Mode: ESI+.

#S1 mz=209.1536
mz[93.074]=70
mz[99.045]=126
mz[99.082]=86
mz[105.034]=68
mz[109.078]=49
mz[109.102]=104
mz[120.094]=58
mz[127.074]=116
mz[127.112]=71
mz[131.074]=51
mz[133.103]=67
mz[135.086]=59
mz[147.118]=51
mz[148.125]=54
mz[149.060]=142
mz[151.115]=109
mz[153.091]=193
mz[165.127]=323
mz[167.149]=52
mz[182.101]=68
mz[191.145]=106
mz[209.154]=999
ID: The ion is C13H21O2+. Elutes at 209 s.
Ranked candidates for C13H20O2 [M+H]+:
CC(=O)C=CC12OC1(C)CCCC2(C)C, p=46%
CC1CC=C2C(C)(C)CC(=O)CC2(C)O1, p=8%
none of these, p=46%
Peaks:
99.045 C5H7O2+ (loss of C8H14)
99.082 C6H11O+ (loss of C7H10O)
105.034 C7H5O+ (loss of C6H16O)
109.102 C8H13+ (loss of C5H8O2)
127.074 C7H11O2+ (loss of C6H10)
127.112 C8H15O+ (loss of C5H6O)
133.103 C10H13+ (loss of C3H8O2)
147.118 C11H15+ (loss of C2H6O2)
153.091 C9H13O2+ (loss of C4H8)
165.127 C11H17O+ (loss of C2H4O)
191.145 C13H19O+ (loss of H2O)
209.154 C13H21O2+ precursor

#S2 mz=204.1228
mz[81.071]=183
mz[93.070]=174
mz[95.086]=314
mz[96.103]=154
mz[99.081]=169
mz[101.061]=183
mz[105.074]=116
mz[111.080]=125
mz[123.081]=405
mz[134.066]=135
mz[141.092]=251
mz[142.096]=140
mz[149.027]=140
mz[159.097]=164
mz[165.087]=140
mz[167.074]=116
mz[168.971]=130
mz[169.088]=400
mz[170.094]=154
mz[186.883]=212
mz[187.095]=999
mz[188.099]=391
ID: The ion is C9H18NO4+. Elutes at 145 s.
Peaks:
81.071 C6H9+ (loss of C3H9NO4)
93.070 C7H9+ (loss of C2H9NO4)
95.086 C7H11+ (loss of C2H7NO4)
99.081 C6H11O+ (loss of C3H7NO3)
101.061 C5H9O2+ (loss of C4H9NO2)
111.080 C7H11O+ (loss of C2H7NO3)
123.081 C8H11O+ (loss of CH7NO3)
141.092 C8H13O2+ (loss of CH5NO2)
187.095 C9H15O4+ (loss of NH3)

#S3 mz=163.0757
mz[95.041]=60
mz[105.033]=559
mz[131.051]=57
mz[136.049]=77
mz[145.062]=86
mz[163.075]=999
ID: The ion is C10H11O2+. Possibly formed in the source. Elutes at 246 s.
Peaks:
105.033 C7H5O+ (loss of C3H6O)
131.051 C9H7O+ (loss of CH4O)
163.075 C10H11O2+ precursor

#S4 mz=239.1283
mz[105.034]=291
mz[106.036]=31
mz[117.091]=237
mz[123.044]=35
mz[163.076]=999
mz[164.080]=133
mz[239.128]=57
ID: The ion is C13H19O4+. Likely class: Benzene and substituted derivatives. Elutes at 245 s.
Peaks:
105.034 C7H5O+ (loss of C6H14O3)
117.091 C6H13O2+ (loss of C7H6O2)
163.076 C10H11O2+ (loss of C3H8O2)
239.128 C13H19O4+ precursor

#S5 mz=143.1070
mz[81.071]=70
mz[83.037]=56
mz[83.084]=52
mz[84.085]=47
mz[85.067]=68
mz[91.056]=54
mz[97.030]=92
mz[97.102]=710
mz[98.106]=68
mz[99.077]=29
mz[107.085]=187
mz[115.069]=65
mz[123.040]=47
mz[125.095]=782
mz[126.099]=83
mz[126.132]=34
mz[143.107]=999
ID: Ion C8H15O2+, likely [M+H]+ of C8H14O2; structure open. Likely class: Lactones. Elutes at 200 s.
Ranked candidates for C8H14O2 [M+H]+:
CCCC1CCCC(=O)O1, p=21%
gamma-Octanolactone, CCCCC1CCC(=O)O1, p=12%
none of these, p=67%
Peaks:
81.071 C6H9+ (loss of C2H6O2)
91.056 C7H7+ (loss of CH8O2)
97.102 C7H13+ (loss of CH2O2)
107.085 C8H11+ (loss of 2 H2O)
125.095 C8H13O+ (loss of H2O)
143.107 C8H15O2+ precursor

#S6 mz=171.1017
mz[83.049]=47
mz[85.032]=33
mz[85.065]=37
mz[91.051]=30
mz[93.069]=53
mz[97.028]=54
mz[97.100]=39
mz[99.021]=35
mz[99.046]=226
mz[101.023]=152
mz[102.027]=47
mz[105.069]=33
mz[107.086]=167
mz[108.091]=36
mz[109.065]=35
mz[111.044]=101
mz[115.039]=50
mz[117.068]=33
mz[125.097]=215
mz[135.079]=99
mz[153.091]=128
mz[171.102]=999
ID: The ion is C9H15O3+. Elutes at 243 s.
Peaks:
83.049 C5H7O+ (loss of C4H8O2)
85.065 C5H9O+ (loss of C4H6O2)
93.069 C7H9+ (loss of C2H6O3)
97.028 C5H5O2+ (loss of C4H10O)
97.100 C7H13+ (loss of C2H2O3)
99.046 C5H7O2+ (loss of C4H8O)
101.023 C4H5O3+ (loss of C5H10)
105.069 C8H9+ (loss of CH6O3)
107.086 C8H11+ (loss of CH2O2 + H2O)
109.065 C7H9O+ (loss of C2H6O2)
111.044 C6H7O2+ (loss of C3H8O)
115.039 C5H7O3+ (loss of C4H8)
117.068 C9H9+ (loss of 3 H2O)
125.097 C8H13O+ (loss of CH2O2)
135.079 C9H11O+ (loss of 2 H2O)
153.091 C9H13O2+ (loss of H2O)
171.102 C9H15O3+ precursor

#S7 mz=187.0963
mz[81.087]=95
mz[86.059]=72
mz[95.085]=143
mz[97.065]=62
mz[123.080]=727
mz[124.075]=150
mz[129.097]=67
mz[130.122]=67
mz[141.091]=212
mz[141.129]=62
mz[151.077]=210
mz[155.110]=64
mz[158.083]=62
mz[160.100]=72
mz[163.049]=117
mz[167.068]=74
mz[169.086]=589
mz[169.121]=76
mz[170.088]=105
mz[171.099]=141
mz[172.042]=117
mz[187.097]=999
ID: Ion C9H15O4+, likely [M+H]+ of C9H14O4; structure open. Elutes at 143 s.
Peaks:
95.085 C7H11+ (loss of C2H4O4)
97.065 C6H9O+ (loss of C3H6O3)
123.080 C8H11O+ (loss of CH2O2 + H2O)
141.091 C8H13O2+ (loss of CH2O2)
151.077 C9H11O2+ (loss of 2 H2O)
169.086 C9H13O3+ (loss of H2O)
187.097 C9H15O4+ precursor

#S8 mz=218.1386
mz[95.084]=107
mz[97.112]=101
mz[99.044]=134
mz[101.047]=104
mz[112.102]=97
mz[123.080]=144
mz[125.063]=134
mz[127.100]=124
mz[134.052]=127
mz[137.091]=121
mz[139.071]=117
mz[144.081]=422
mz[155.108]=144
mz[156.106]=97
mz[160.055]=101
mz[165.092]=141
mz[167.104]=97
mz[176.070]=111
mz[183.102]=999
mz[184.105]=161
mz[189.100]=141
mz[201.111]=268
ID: The ion is C10H20NO4+. Elutes at 115 s.
Peaks:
95.084 C7H11+ (loss of C3H9NO4)
99.044 C5H7O2+ (loss of C5H13NO2)
123.080 C8H11O+ (loss of C2H9NO3)
155.108 C9H15O2+ (loss of CH5NO2)
165.092 C10H13O2+ (loss of 2 H2O + NH3)
183.102 C10H15O3+ (loss of H2O + NH3)
201.111 C10H17O4+ (loss of NH3)

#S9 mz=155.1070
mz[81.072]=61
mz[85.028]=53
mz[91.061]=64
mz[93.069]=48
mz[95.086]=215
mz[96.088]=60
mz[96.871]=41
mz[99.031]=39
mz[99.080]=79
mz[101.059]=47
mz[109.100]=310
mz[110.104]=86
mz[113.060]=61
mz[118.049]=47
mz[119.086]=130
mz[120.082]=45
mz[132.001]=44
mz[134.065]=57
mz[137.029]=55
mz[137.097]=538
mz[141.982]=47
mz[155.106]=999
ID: Ion C9H15O2+, likely [M+H]+ of C9H14O2; structure open. Likely class: Lactones. Elutes at 214 s.
Ranked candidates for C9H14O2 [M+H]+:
Octahydrocoumarin, trans-(-)-, O=C1CCC2CCCCC2O1, p=33%
5-pent-1-enyloxolan-2-one, CCCC=CC1CCC(=O)O1, p=18%
5-(3-methylbut-1-enyl)oxolan-2-one, CC(C)C=CC1CCC(=O)O1, p=5%
5-(2,2-dimethylcyclopropyl)oxolan-2-one, CC1(C)CC1C1CCC(=O)O1, p=3%
none of these, p=41%
Peaks:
85.028 C4H5O2+ (loss of C5H10)
93.069 C7H9+ (loss of C2H6O2)
95.086 C7H11+ (loss of C2H4O2)
99.080 C6H11O+ (loss of C3H4O)
101.059 C5H9O2+ (loss of C4H6)
109.100 C8H13+ (loss of CH2O2)
113.060 C6H9O2+ (loss of C3H6)
119.086 C9H11+ (loss of 2 H2O)
137.097 C9H13O+ (loss of H2O)
155.106 C9H15O2+ precursor

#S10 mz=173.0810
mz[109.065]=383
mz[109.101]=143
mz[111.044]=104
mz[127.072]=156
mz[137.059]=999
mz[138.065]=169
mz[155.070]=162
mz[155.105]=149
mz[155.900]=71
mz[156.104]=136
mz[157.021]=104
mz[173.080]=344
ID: The ion is C8H13O4+. Elutes at 105 s.
Peaks:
109.065 C7H9O+ (loss of CH2O2 + H2O)
111.044 C6H7O2+ (loss of C2H6O2)
137.059 C8H9O2+ (loss of 2 H2O)
155.070 C8H11O3+ (loss of H2O)
173.080 C8H13O4+ precursor

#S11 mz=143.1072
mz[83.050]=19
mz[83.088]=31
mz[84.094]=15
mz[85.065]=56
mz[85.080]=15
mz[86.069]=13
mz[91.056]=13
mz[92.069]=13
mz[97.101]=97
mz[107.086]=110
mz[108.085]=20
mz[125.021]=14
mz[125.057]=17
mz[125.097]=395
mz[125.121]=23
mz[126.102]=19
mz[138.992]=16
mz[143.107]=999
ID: Ion C8H15O2+, likely [M+H]+ of C8H14O2; structure open. Likely class: Lactones. Elutes at 86 s.
Ranked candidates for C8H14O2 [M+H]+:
CCCC1CCCC(=O)O1, p=24%
gamma-Octanolactone, CCCCC1CCC(=O)O1, p=12%
none of these, p=64%
Peaks:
83.050 C5H7O+ (loss of C3H8O)
85.065 C5H9O+ (loss of C3H6O)
97.101 C7H13+ (loss of CH2O2)
107.086 C8H11+ (loss of 2 H2O)
125.097 C8H13O+ (loss of H2O)
143.107 C8H15O2+ precursor

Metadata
Instrument: maXis
Study design: Healthy volunteers wore silver-threaded (X-Static) and non-silver T-shirts in alternating phases over about 11 weeks. Skin swabs from armpits, chest and back, plus shirt swabs, were profiled by LC-MS/MS to see how silver clothing changes skin chemistry and microbiome.
Run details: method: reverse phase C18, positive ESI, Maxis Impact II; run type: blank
Data set: Lululemon clothes study
Tags: clothes, beauty
Repository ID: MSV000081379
